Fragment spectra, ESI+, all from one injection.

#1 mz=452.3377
69.070 | 16 (C5H9+)
81.071 | 53 (C6H9+)
93.071 | 32 (C7H9+)
95.086 | 55 (C7H11+)
105.071 | 11 (C8H9+)
107.087 | 44 (C8H11+)
109.102 | 39 (C8H13+)
119.087 | 16 (C9H11+)
121.103 | 40
131.087 | 11
133.103 | 35
135.119 | 11
145.103 | 32
147.118 | 17
149.098 | 11
159.119 | 42
161.134 | 13
173.134 | 25 (C13H17+)
187.151 | 15
199.151 | 14
213.166 | 12
215.181 | 11 (C16H23+)
307.245 | 11
353.254 | 72
354.253 | 13
355.269 | 33
371.258 | 100 (C24H35O3+ (loss of C2H11NO2))
372.264 | 29
381.321 | 34
389.267 | 63 (C24H37O4+ (loss of C2H9NO))
390.275 | 15
407.285 | 28
413.273 | 15
430.157 | 56
447.353 | 13
452.344 | 16
Composition C26H46NO5+; not identified further. (p = 0.99). RT = 245 s

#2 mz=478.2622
75.026 | 15
93.070 | 9 (C7H9+)
95.085 | 9 (C7H11+)
97.065 | 12
107.086 | 11 (C8H11+)
119.086 | 9 (C9H11+)
121.101 | 9 (C9H13+)
126.022 | 100 (C2H8NO3S+)
133.101 | 12 (C10H13+)
135.117 | 8 (C10H15+)
145.101 | 9 (C11H13+)
147.117 | 12 (C11H15+)
149.096 | 10
157.101 | 15 (C12H13+)
159.117 | 15 (C12H15+)
161.096 | 12 (C11H13O+)
163.112 | 10 (C11H15O+)
171.117 | 10 (C13H15+)
173.132 | 9 (C13H17+)
175.112 | 13 (C12H15O+)
175.148 | 9 (C13H19+)
177.127 | 13 (C12H17O+)
189.128 | 8 (C13H17O+)
199.148 | 17 (C15H19+)
208.064 | 18 (C7H14NO4S+)
211.148 | 13 (C16H19+)
217.159 | 23
227.143 | 9 (C16H19O+)
229.159 | 9
317.226 | 13 (C24H29+ (loss of C2H11NO5S))
335.236 | 46 (C24H31O+ (loss of C2H9NO4S))
336.240 | 13
353.247 | 55 (C24H33O2+ (loss of C2H7NO3S))
354.250 | 16
460.251 | 13 (C26H38NO4S+ (loss of H2O))
478.262 | 33 (precursor)
Level 3: related to the [M+H-2H2O]+ ion of taurohyocholic acid, CC(CCC(=O)NCCS(=O)(=O)O)C1CCC2C3C(O)C(O)C4CC(O)CCC4(C)C3CCC12C, with -H2 (-2.0157 Da). That gives C26H40NO5S+. The link is tentative. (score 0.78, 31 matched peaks). RT = 252 s

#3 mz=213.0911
91.054 | 11 (C7H7+ (loss of C7H6O2))
103.054 | 8 (C8H7+ (loss of C6H6O2))
107.049 | 42 (C7H7O+ (loss of C7H6O))
121.028 | 7 (C7H5O2+ (loss of C7H8))
135.044 | 100 (C8H7O2+ (loss of C6H6))
136.048 | 10
167.086 | 9 (C13H11+ (loss of CH2O2))
195.081 | 5 (C14H11O+ (loss of H2O))
213.091 | 86 (precursor)
Composition C14H13O2+; not identified further. Likely class: Stilbenes. (p = 1.00). RT = 248 s

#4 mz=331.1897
81.070 | 9 (C6H9+)
93.070 | 7 (C7H9+)
95.085 | 15 (C7H11+)
107.086 | 10 (C8H11+)
109.101 | 17 (C8H13+)
131.086 | 6 (C10H11+)
133.101 | 8 (C10H13+ (loss of C10H14O4))
143.086 | 7 (C11H11+ (loss of C9H16O4))
145.101 | 6 (C11H13+ (loss of C9H14O4))
147.117 | 16 (C11H15+ (loss of C9H12O4))
153.091 | 9 (C9H13O2+ (loss of C11H14O2))
157.101 | 17 (C12H13+ (loss of C8H14O4))
163.075 | 7 (C10H11O2+ (loss of C10H16O2))
183.117 | 6 (C14H15+ (loss of C6H12O4))
187.112 | 10 (C13H15O+ (loss of C7H12O3))
193.122 | 16 (C12H17O2+ (loss of C8H10O2))
195.117 | 12 (C15H15+ (loss of C5H12O4))
203.107 | 38 (C13H15O2+ (loss of C7H12O2))
209.133 | 7 (C16H17+ (loss of C4H10O4))
211.148 | 7 (C16H19+ (loss of C4H8O4))
225.127 | 12 (C16H17O+ (loss of C4H10O3))
239.179 | 16 (C18H23+ (loss of C2H4O4))
251.179 | 44 (C19H23+ (loss of CH4O4))
267.174 | 44 (C19H23O+ (loss of CH2O2 + H2O))
268.177 | 11
269.189 | 100 (C19H25O+ (loss of CH2O3))
270.192 | 10
279.231 | 8
285.184 | 24 (C19H25O2+ (loss of CH2O2))
286.187 | 7
297.184 | 17
313.179 | 26 (C20H25O3+ (loss of H2O))
314.182 | 8
315.195 | 54
316.199 | 7
331.189 | 32 (precursor)
Likely formula C20H26O4 ([M+H]+, ion C20H27O4+). Likely class: Prenol lipids. (p = 0.86). RT = 243 s.
Possible structures for C20H26O4 [M+H]+ (probability): CC(C(=O)O)c1ccc2c(c1)CCC1C(C)(C(=O)O)CCCC21C 0.11; 15-Hydroxy-7-oxodehydroabietic acid, CC(C)(O)c1ccc2c(c1)C(=O)CC1C(C)(C(=O)O)CCCC21C 0.06; something else 0.83

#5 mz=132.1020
69.070 | 5 (C5H9+ (loss of CH5NO2))
86.096 | 100 (C5H12N+ (loss of CH2O2))
87.101 | 6
88.004 | 16
88.023 | 8
89.002 | 6
97.010 | 12
98.007 | 6
122.019 | 6
Likely formula C6H13NO2 ([M+H]+, ion C6H14NO2+). (p = 0.98). RT = 248 s.
Possible structures for C6H13NO2 [M+H]+ (probability): Leucine, CC(C)CC(N)C(=O)O 0.13; Isoleucine, CCC(C)C(N)C(=O)O 0.06; Norleucine, CCCCC(N)C(=O)O 0.04; something else 0.77

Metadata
Species: Mus musculus
Mass spectrometer: Q-Exactive
Preparation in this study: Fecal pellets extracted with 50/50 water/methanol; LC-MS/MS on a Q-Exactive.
Dose: 4 weeks
Setting: On counter
Genotype: LDLR knockout
Latitude and longitude as deposited: 32.84 N, 117.26 W
Extract: 50/50 water/methanol
Material: feces
Time: collection 5
Cage: 12
Medium: high-fat diet
Treatment: room air control
Project: Mouse Fecal Metabolites
